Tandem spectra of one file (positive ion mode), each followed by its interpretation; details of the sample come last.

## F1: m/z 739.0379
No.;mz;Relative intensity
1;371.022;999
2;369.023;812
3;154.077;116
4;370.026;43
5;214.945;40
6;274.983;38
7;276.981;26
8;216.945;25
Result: Unassigned. Observed at 4.2 min.

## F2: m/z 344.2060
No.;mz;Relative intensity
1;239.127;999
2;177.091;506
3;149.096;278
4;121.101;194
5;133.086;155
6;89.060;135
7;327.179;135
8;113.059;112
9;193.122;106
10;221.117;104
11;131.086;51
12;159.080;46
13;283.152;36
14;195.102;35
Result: Likely formula C17H26O6 ([M+NH4]+, ion C17H30NO6+). Observed at 4.2 min.
Assigned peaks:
m/z 327.179 C17H27O6+
m/z 239.127 C13H19O4+
m/z 193.122 C12H17O2+
m/z 177.091 C11H13O2+
m/z 159.080 C11H11O+
m/z 149.096 C10H13O+
m/z 133.086 C6H13O3+
m/z 131.086 C10H11+
m/z 121.101 C9H13+
m/z 113.059 C6H9O2+
m/z 89.060 C4H9O2+
Possible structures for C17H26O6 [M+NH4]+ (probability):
1,4,7,10-tetraoxacyclohenicosa-12,19-diene-11,21-dione, O=C1C=CCCCCCC=CC(=O)OCCOCCOCCO1: 10%
CC1CC=CC(=O)OCCOCCOCCOC(=O)C=CCC1: 3%
not listed: 87%

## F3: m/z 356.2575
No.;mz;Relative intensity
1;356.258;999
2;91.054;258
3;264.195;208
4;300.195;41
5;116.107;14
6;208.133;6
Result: Ion formula probably C23H34NO2+. Class: Benzene and substituted derivatives. Observed at 4.2 min.
Assigned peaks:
m/z 356.258 C23H34NO2+ precursor
m/z 300.195 C19H26NO2+
m/z 264.195 C16H26NO2+
m/z 116.107 C6H14NO+
m/z 91.054 C7H7+
Possible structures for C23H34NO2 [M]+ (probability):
CC(C)(C)c1ccc(OCCOCC[N+](C)(C)Cc2ccccc2)cc1: 19%
not listed: 81%

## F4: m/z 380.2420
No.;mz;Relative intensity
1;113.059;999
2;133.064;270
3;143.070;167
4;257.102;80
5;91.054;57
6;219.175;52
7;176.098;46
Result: Ion formula C21H34NO5+; adduct and structure open. Observed at 4.3 min.
Assigned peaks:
m/z 143.070 C7H11O3+
m/z 133.064 C9H9O+
m/z 113.059 C6H9O2+
m/z 91.054 C7H7+

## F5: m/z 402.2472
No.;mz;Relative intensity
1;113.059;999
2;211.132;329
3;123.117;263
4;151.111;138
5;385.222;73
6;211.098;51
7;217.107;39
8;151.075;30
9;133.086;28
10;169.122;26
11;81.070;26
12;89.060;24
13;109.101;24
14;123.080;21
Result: Likely formula C20H32O7 ([M+NH4]+, ion C20H36NO7+). Observed at 4.3 min.
Assigned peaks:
m/z 385.222 C20H33O7+
m/z 211.132 C12H19O3+
m/z 151.111 C10H15O+
m/z 123.117 C9H15+
m/z 113.059 C6H9O2+

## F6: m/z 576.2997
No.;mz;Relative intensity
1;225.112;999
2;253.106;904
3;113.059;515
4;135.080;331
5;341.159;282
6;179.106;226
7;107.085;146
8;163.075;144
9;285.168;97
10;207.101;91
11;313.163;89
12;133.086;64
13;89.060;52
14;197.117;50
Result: Likely formula C27H42O12 ([M+NH4]+, ion C27H46NO12+). Observed at 4.3 min.
Assigned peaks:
m/z 341.159 C17H25O7+
m/z 313.163 C16H25O6+
m/z 285.168 C15H25O5+
m/z 253.106 C13H17O5+
m/z 225.112 C12H17O4+
m/z 207.101 C12H15O3+
m/z 197.117 C11H17O3+
m/z 179.106 C11H15O2+
m/z 163.075 C10H11O2+
m/z 135.080 C9H11O+
m/z 133.086 C6H13O3+
m/z 113.059 C6H9O2+
m/z 107.085 C8H11+
m/z 89.060 C4H9O2+

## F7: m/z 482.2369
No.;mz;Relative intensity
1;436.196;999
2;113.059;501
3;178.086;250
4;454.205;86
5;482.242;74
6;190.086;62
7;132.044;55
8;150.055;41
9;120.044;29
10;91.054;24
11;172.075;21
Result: Ion formula C24H36NO9+; adduct and structure open. Observed at 4.4 min.
Assigned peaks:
m/z 482.242 C24H36NO9+ precursor
m/z 454.205 C22H32NO9+
m/z 436.196 C22H30NO8+
m/z 190.086 C11H12NO2+
m/z 178.086 C10H12NO2+
m/z 150.055 C8H8NO2+
m/z 132.044 C8H6NO+
m/z 113.059 C6H9O2+

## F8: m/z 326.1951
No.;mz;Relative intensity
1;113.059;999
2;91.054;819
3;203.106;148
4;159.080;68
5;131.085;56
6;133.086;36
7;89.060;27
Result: Likely formula C17H24O5 ([M+NH4]+, ion C17H28NO5+). Observed at 4.4 min.
Assigned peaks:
m/z 159.080 C11H11O+
m/z 131.085 C10H11+
m/z 113.059 C6H9O2+
m/z 91.054 C7H7+

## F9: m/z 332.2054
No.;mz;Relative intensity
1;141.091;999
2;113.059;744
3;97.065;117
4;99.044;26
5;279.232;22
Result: Ion formula C16H30NO6+; adduct and structure open. Observed at 4.5 min.
Assigned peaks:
m/z 141.091 C8H13O2+
m/z 113.059 C6H9O2+
m/z 97.065 C6H9O+

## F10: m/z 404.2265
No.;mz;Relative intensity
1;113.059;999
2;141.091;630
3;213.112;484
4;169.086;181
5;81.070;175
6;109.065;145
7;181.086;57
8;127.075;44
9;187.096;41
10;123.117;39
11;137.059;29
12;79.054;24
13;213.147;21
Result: Likely formula C19H30O8 ([M+NH4]+, ion C19H34NO8+). Observed at 4.5 min.
Assigned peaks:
m/z 213.112 C11H17O4+
m/z 187.096 C9H15O4+
m/z 181.086 C10H13O3+
m/z 169.086 C9H13O3+
m/z 141.091 C8H13O2+
m/z 127.075 C7H11O2+
m/z 113.059 C6H9O2+
m/z 109.065 C7H9O+
m/z 81.070 C6H9+

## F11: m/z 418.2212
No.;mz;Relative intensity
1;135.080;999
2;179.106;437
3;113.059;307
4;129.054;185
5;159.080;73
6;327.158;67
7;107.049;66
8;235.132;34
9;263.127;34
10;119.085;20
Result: Ion formula C23H32NO6+; adduct and structure open. Class: Benzene and substituted derivatives. Observed at 4.5 min.
Assigned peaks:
m/z 327.158 C20H23O4+
m/z 179.106 C11H15O2+
m/z 159.080 C11H11O+
m/z 135.080 C9H11O+
m/z 129.054 C6H9O3+
m/z 113.059 C6H9O2+
m/z 107.049 C7H7O+

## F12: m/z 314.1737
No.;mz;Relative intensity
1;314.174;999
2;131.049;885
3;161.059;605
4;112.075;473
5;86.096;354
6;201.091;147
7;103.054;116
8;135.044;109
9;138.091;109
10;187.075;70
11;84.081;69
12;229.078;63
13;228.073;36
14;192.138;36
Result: Ion formula C19H24NO3+; adduct and structure open. Observed at 4.7 min.
Assigned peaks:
m/z 314.174 C19H24NO3+ precursor
m/z 201.091 C13H13O2+
m/z 192.138 C12H18NO+
m/z 187.075 C12H11O2+
m/z 161.059 C10H9O2+
m/z 138.091 C8H12NO+
m/z 135.044 C8H7O2+
m/z 131.049 C9H7O+
m/z 112.075 C6H10NO+
m/z 103.054 C8H7+
m/z 86.096 C5H12N+
m/z 84.081 C5H10N+

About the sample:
Sample origin: Homo sapiens
MS platform: Q Exactive
Preparation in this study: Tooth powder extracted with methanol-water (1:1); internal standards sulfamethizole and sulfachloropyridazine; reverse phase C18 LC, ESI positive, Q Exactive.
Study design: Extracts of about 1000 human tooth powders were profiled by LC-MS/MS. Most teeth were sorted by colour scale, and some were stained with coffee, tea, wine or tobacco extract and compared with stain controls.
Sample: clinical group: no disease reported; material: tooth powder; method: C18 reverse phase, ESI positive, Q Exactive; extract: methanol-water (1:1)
Project: phase2 1000 teeth
